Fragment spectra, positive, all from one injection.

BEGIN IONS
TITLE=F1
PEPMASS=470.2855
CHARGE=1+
470.286 100
159.116 5 C12H15+
309.254 5
468.282 5
255.194 4
199.146 4
161.132 4 C12H17+
339.262 4 C22H36NaO+
468.249 4
185.129 4
414.306 3
215.179 3
189.086 3 C10H14NaO2+
213.163 3
157.098 3
407.229 3
340.271 3
252.162 3
160.118 2
175.148 2 C13H19+
321.250 2
140.070 2
END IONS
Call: Composition C26H41NNaO5+; not identified further. This ion alone may not settle the call. Confidence 0.92. Retention 276 s.

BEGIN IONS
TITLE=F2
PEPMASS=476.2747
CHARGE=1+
335.256 100 C21H35O3+
304.264 33 C20H34NO+
261.220 31 C18H29O+
126.021 28
153.041 25
107.087 24 C8H11+
161.133 21 C12H17+
277.214 21 C18H29O2+
336.255 21 C20H34NO3+
445.249 21
147.116 20 C11H15+
217.157 20 C15H21O+
131.089 17
243.213 17 C18H27+
353.242 16 C17H38O5P+
95.088 15
149.132 15 C11H17+
98.987 13
117.071 12 C9H9+
317.239 12
353.214 11
163.110 11 C11H15O+
END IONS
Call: Level 3: LPE 18:3 | C23H42NO7P | [M+H]+. The chain is known only by its carbons and double bonds. Retention 294 s.

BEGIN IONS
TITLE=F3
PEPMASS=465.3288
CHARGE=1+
412.283 100 C26H38NO3+ (loss of 2 H2O + NH3)
337.251 87
430.293 35 C26H40NO4+ (loss of H2O + NH3)
355.261 29
213.163 28 C16H21+
413.287 21
319.240 19
338.250 19 C23H32NO+
158.079 19 C7H12NO3+
201.161 16 C10H21N2O2+
184.074 13 C12H10NO+
159.119 13
169.076 12 C11H9N2+
199.148 11 C15H19+
229.161 11
211.149 10 C16H19+
227.177 10
253.193 9
224.129 9 C12H18NO3+
173.133 9 C13H17+
339.267 8
356.261 8 C23H34NO2+
END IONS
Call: Likely formula C26H41NO5 ([M+NH4]+, ion C26H45N2O5+). Confidence 0.93. Retention 304 s.
Structure candidates for C26H41NO5 [M+NH4]+, most likely first: CC(CCC(=O)NCC(=O)O)C1CCC2C3CCC4CC(=O)CCC4(C)C3CC(O)C12C (in silico), p=0.12; none of these, p=0.88

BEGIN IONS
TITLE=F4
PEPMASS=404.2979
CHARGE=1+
229.142 100 C12H21O4+
277.214 72 C18H29O2+
269.169 69
149.133 40 C11H17+
109.101 37 C8H13+
151.109 32
173.119 30
107.083 26
119.085 25 C9H11+
121.100 23 C9H13+
147.118 23 C11H15+
159.117 22 C12H15+
133.104 18
161.133 18 C12H17+
129.099 17
155.110 17
139.111 16 C9H15O+
95.087 16 C7H11+
135.114 16
259.207 15 C18H27O+
137.096 15 C9H13O+
165.125 14 C11H17O+
END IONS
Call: Composition C21H42NO6+; not identified further. Confidence 0.94. Retention 309 s.

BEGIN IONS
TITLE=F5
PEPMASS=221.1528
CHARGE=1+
151.076 100 C9H11O2+ (loss of C5H10)
133.102 52 C10H13+ (loss of C4H8O2)
221.154 39 C14H21O2+ precursor
161.132 37 C12H17+ (loss of C2H4O2)
119.084 24 C9H11+
123.081 23 C8H11O+ (loss of C6H10O)
109.063 22 C7H9O+
152.080 21
165.089 20
203.143 13 C14H19O+ (loss of H2O)
121.100 12 C9H13+
162.138 10
109.098 9
131.083 9
105.066 9
134.106 9
142.078 8
123.113 8
121.067 8
135.090 7
125.064 7
145.103 7
END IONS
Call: Composition C14H21O2+; not identified further. Confidence 1.00. Retention 320 s.

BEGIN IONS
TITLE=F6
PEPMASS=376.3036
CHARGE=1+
173.118 100 C9H17O3+
109.102 67 C8H13+
155.107 41 C9H15O2+
125.096 39 C8H13O+
277.218 34 C18H29O2+ (loss of C2H13NO3)
159.117 20 C12H15+
135.117 20 C10H15+
151.112 20 C10H15O+
149.133 19 C11H17+
177.127 18 C12H17O+
107.086 18 C8H11+
119.087 17 C9H11+
241.183 16
97.104 12
163.112 12 C11H15O+
187.132 11 C10H19O3+
95.085 11 C7H11+
137.097 11 C9H13O+
135.081 11 C9H11O+
209.155 10
203.127 10 C10H19O4+
259.205 9 C18H27O+
END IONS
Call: Likely formula C20H38O5 ([M+NH4]+, ion C20H42NO5+). Confidence 0.93. Retention 335 s.

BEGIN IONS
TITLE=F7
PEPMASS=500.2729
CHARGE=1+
457.231 100 C21H39NaO7P+ (loss of C2H5N)
361.272 51 C21H38NaO3+
337.271 44
195.001 37 C3H9NaO6P+
458.236 25
330.277 24
203.182 17
439.222 16 C21H37NaO6P+ (loss of C2H7NO)
119.086 12 C9H11+
362.274 11
377.265 10 C21H38NaO4+
338.275 10
473.192 9
120.966 9
131.085 9 C10H11+
133.101 9 C10H13+
269.226 8
129.055 8 C6H9O3+
157.103 8
147.117 8 C11H15+
121.100 8
105.071 8 C8H9+
END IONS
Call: Likely formula C23H44NO7P ([M+Na]+, ion C23H44NNaO7P+). Confidence 0.98. Retention 343 s.

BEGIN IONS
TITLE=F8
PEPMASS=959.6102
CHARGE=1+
339.288 100
480.306 81
462.296 24
340.291 24
481.310 21
419.254 7
216.064 7
308.292 7 C20H38NO+
482.357 6
463.299 5
482.315 5
265.251 3
341.292 2
155.010 2
420.259 2
337.273 2
198.052 2
522.358 1
309.298 1
483.363 1
104.108 1
464.301 1
END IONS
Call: Composition C46H93N2O14P2+; not identified further. Confidence 0.97. Retention 360 s.

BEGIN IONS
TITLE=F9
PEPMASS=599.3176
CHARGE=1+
339.287 100 C21H39O3+
340.290 23
155.010 13 C3H8O5P+
265.251 7 C18H33O+
98.985 6 H4O4P+
135.117 4
261.037 4
173.020 3
341.298 3
335.071 3
95.086 3
121.100 3
247.237 2
149.133 2
317.060 2
109.103 2
97.103 1
266.253 1
123.115 1
107.088 1
597.441 1
END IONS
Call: Likely formula C27H51O12P ([M+H]+, ion C27H52O12P+). Confidence 0.99. Retention 372 s.

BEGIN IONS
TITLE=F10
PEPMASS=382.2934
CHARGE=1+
120.066 100 C4H10NO3+
102.052 31
296.297 13 C19H38NO+ (loss of C3H2O3)
367.369 12
109.095 10
107.091 10
380.241 9
95.087 8
121.064 7 C8H9O+
380.311 7
318.281 6 C21H36NO+ (loss of CH2O2 + H2O)
123.121 6
318.202 6
149.134 6
284.298 6
297.302 6
153.120 6
119.083 6
263.228 6
135.111 6
137.133 6 C10H17+
222.159 5
END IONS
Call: Composition C22H40NO4+; not identified further. Confidence 0.98. Retention 387 s.

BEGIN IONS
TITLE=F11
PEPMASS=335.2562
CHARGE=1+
109.101 100 C8H13+
95.085 98 C7H11+
133.102 61 C10H13+
119.085 43 C9H11+
105.070 41 C8H9+
335.255 40 C21H35O3+ precursor
107.085 39 C8H11+
123.116 37 C9H15+
161.132 34 C12H17+
245.232 32
263.234 30 C18H31O+ (loss of C3H4O2)
163.144 30
121.099 28 C9H13+
147.114 21
135.113 19
117.069 16 C9H9+
333.327 16
175.152 15
201.162 14 C15H21+
173.135 14
137.128 13
111.080 12 C7H11O+
END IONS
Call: Best ion formula, uncertain: C21H35O3+. Confidence 0.85. Retention 394 s.

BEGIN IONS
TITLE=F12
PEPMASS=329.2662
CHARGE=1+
121.100 100 C9H13+
135.117 90 C10H15+
219.208 57 C16H27+
107.086 54 C8H11+
149.134 36
237.222 34 C16H29O+ (loss of C3H8O3)
137.136 27
95.087 27 C7H11+
311.257 26 C19H35O3+ (loss of H2O)
163.151 25
109.101 22 C8H13+
123.118 20 C9H15+
97.101 19 C7H13+
177.163 18 C13H21+
97.070 15
220.212 14
238.230 13
111.082 13 C7H11O+
136.119 12
122.105 11
139.110 10 C9H15O+
167.131 10
END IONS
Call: Likely formula C19H36O4 ([M+H]+, ion C19H37O4+). Class: Glycerolipids. Confidence 0.97. Retention 398 s.

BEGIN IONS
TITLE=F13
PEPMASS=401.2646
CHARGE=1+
401.264 100 C25H37O4+ precursor
293.225 12 C22H29+
311.234 10 C22H31O+ (loss of C3H6O3)
145.101 10 C11H13+
173.134 9 C13H17+
159.118 9 C12H15+
131.088 8
187.147 7 C14H19+
211.149 7 C16H19+
185.133 7 C14H17+
269.226 6 C20H29+
213.164 6 C16H21+
147.115 6 C11H15+
105.072 6
175.146 6 C13H19+
169.100 6 C13H13+
223.146 6 C17H19+
119.085 6 C9H11+
161.131 6 C12H17+
199.148 6 C15H19+
183.119 6
157.099 5 C12H13+
END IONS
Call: Composition C25H37O4+; not identified further. Confidence 0.97. Retention 410 s.

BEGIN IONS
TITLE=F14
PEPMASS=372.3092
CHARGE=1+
263.238 100 C18H31O+
245.225 77 C18H29+
95.086 67 C7H11+
109.100 59 C8H13+
161.133 59 C12H17+
135.117 48 C10H15+
311.290 39 C20H39O2+ (loss of CH3NO2)
121.102 38 C9H13+
147.117 36 C11H15+
175.149 36 C13H19+
123.116 34 C9H15+
337.271 32 C21H37O3+ (loss of H2O + NH3)
337.202 29
149.131 29 C11H17+
133.099 25 C10H13+
264.236 24
105.072 23
107.090 22
189.161 21 C14H21+
312.300 19
163.149 19 C12H19+
151.151 18
END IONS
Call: Lipid MG 18:2 (C21H38O4, [M+NH4]+); chains and positions are not fixed. Confidence 0.93. Retention 416 s.

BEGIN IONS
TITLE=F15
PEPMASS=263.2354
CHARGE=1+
95.087 100 C7H11+
109.101 98 C8H13+
121.100 88 C9H13+
135.116 83 C10H15+
107.088 63
247.241 55
149.133 45 C11H17+
119.086 43 C9H11+
245.222 40
105.071 39 C8H9+
133.100 38 C10H13+
147.119 37
123.118 35 C9H15+
97.102 34 C7H13+
161.133 32 C12H17+
163.150 32 C12H19+
111.082 28 C7H11O+
189.168 21
97.064 19 C6H9O+
175.154 18
148.124 14
137.131 13 C10H17+
END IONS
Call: Best ion formula, uncertain: C18H31O+. Confidence 0.80. Retention 433 s.

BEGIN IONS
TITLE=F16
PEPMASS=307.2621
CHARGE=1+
95.085 100 C7H11+
109.101 69 C8H13+
135.115 27 C10H15+
307.264 20 C20H35O2+ precursor
123.116 18 C9H15+
131.084 18 C10H11+
133.102 18 C10H13+
173.133 16
119.088 15
145.100 14 C11H13+
121.101 13 C9H13+
110.104 13
96.089 12
105.074 12
159.120 11
107.081 11
187.147 10
149.097 9 C10H13O+
175.146 9 C13H19+
191.144 8 C13H19O+
151.149 8 C11H19+
201.159 7
END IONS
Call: Composition C20H35O2+; not identified further. Confidence 1.00. Retention 445 s.

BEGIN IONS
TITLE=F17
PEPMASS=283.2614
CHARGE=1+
107.085 100 C8H11+
149.133 79 C11H17+
95.087 77 C7H11+
135.117 73 C10H15+
109.100 68 C8H13+
121.102 53 C9H13+
111.081 47 C7H11O+
97.102 44 C7H13+
97.065 39 C6H9O+
191.181 38
163.150 31
153.129 28
125.097 27 C8H13O+
177.166 25
139.110 22 C9H15O+
247.238 22
123.116 15 C9H15+
167.149 13
150.131 11
209.184 11
205.193 10 C15H25+ (loss of C3H10O2)
108.089 10
END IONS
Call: Likely formula C18H34O2 ([M+H]+, ion C18H35O2+). Confidence 0.91. Retention 455 s.

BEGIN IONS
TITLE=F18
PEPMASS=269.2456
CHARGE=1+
107.086 100 C8H11+
121.102 90 C9H13+
135.117 86 C10H15+
95.085 62 C7H11+
219.210 59 C16H27+ (loss of CH6O2)
97.066 58 C6H9O+
149.135 55
237.217 34
111.079 33 C7H11O+
163.147 32
109.102 30 C8H13+
153.126 16 C10H17O+
122.110 16
123.117 15 C9H15+
177.165 15
139.111 15 C9H15O+
97.099 14 C7H13+
125.098 14
111.118 14 C8H15+
137.131 14 C10H17+
105.072 13 C8H9+
238.225 11
END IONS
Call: Composition C17H33O2+; not identified further. Confidence 1.00. Retention 472 s.

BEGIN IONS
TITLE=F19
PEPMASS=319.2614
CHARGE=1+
147.116 100 C11H15+
119.086 98 C9H11+
131.086 91 C10H11+
133.102 88 C10H13+
121.102 87 C9H13+
161.131 86 C12H17+
107.086 72 C8H11+
171.118 70 C13H15+
245.228 67 C18H29+ (loss of C3H6O2)
105.071 66 C8H9+
203.179 64 C15H23+
185.133 61
175.149 60 C13H19+
287.239 59 C20H31O+ (loss of CH4O)
117.071 58
145.102 55
135.113 53
269.228 52 C20H29+ (loss of CH6O2)
157.103 48
161.097 44 C11H13O+
109.104 43
159.119 41
END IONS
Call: Tentative: FA 20:4 methyl ester (C21H34O2, [M+H]+). Retention 477 s.

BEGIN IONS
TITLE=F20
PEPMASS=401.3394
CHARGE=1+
401.340 100 C27H45O2+ precursor
383.328 30 C27H43O+ (loss of H2O)
175.112 26 C12H15O+
159.116 17 C12H15+
365.318 14 C27H41+ (loss of 2 H2O)
95.086 14 C7H11+
157.101 14 C12H13+
147.117 12 C11H15+
109.101 10 C8H13+
384.331 9
135.118 9 C10H15+
145.100 9 C11H13+
173.132 8 C13H17+
133.100 8 C10H13+
121.103 7
163.111 7 C11H15O+
123.118 7 C9H15+
107.085 6 C8H11+
229.157 6 C16H21O+
197.133 6 C15H17+
171.116 6 C13H15+
185.132 6 C14H17+
END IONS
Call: Putatively 7-Oxocholesterol (C27H44O2, [M+H]+): CC(C)CCCC(C)C1CCC2C3C(=O)C=C4CC(O)CCC4(C)C3CCC12C. Retention 481 s.

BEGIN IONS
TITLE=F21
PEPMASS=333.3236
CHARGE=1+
333.323 100 C22H41N2+ precursor
123.092 19 C7H11N2+
318.297 4
149.105 2
135.090 2 C8H11N2+
319.289 2
136.097 1
151.120 1
304.294 1
122.082 1
137.106 1 C8H13N2+
177.137 1 C11H17N2+
331.304 1
305.290 1
164.131 1
178.147 1
163.132 1
107.084 1
138.111 1
316.294 1
END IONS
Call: Composition C22H41N2+; not identified further. Confidence 0.99. Retention 532 s.
Structure candidates for C22H41N2 [M]+, most likely first: N,N-dimethyl-1-pentadecylpyridin-1-ium-4-amine, CCCCCCCCCCCCCCC[n+]1ccc(N(C)C)cc1, p=0.30; none of these, p=0.70

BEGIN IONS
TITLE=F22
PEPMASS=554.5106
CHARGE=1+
264.265 100 C18H34N+
252.265 26
282.275 22 C18H36NO+
265.271 20
142.936 10
283.288 4
253.270 3
300.268 2
552.396 2
254.238 2
300.294 2
506.470 2
266.279 2
538.516 2
283.259 2
518.480 2
272.247 2
135.079 2
185.107 1
197.118 1
425.285 1
256.262 1
END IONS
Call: Likely formula C34H67NO4 ([M+H]+, ion C34H68NO4+). Confidence 0.97. Retention 547 s.

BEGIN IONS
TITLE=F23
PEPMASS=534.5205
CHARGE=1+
250.250 100 C17H32N+
264.266 73 C18H34N+
251.254 18
268.254 17
282.282 14
252.263 13
236.236 13 C16H30N+
238.250 13 C16H32N+
532.436 7
250.195 7
188.155 6
96.073 5
265.268 5
264.158 5
475.506 5
335.220 5
254.242 5
212.211 5
224.245 5
282.252 4
250.156 4
END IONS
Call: Likely formula C35H69NO3 ([M+H-H2O]+, ion C35H68NO2+). Confidence 0.91. Retention 580 s.

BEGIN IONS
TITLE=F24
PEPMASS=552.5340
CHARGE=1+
250.252 100 C17H32N+
264.268 59 C18H34N+
550.625 32
550.433 25
251.252 19
490.410 14
268.260 14 C17H34NO+
238.254 12 C16H32N+
265.276 12
282.278 8 C18H36NO+
236.234 8 C16H30N+
518.409 8
252.269 7 C17H34N+
519.409 7
298.345 6 C20H44N+
269.252 5
250.181 5
518.341 3
135.115 3
522.441 3
491.410 3
184.212 3
END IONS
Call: Cer 35:1;O2, C35H69NO3, [M+H]+; ceramide by its class-specific fragments. Retention 583 s.

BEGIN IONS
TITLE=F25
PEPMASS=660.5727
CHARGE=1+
660.570 100 C45H74NO2+ precursor
369.348 49 C27H45+
161.132 44 C12H17+
292.231 26
658.580 26
175.149 23 C13H19+
219.214 20
147.118 18 C11H15+
658.511 16
109.100 15 C8H13+
590.488 15 C40H64NO2+ (loss of C5H10)
259.238 13
123.115 12 C9H15+
201.164 11 C15H21+
247.240 11 C18H31+
243.213 11
257.219 11
189.168 10
135.110 10
229.207 9
589.504 9
370.366 9 C23H48NO2+
END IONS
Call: The ion is best explained as C45H74NO2+. Retention 607 s.

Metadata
Source given for the study: animalia
MS platform: maXis
Preparation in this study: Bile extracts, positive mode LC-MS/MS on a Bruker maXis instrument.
Run details: method: positive mode LC-MS/MS, maXis; material: bile
Data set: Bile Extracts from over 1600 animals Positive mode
Keywords: Bile Acids, Animals, Bile Salts
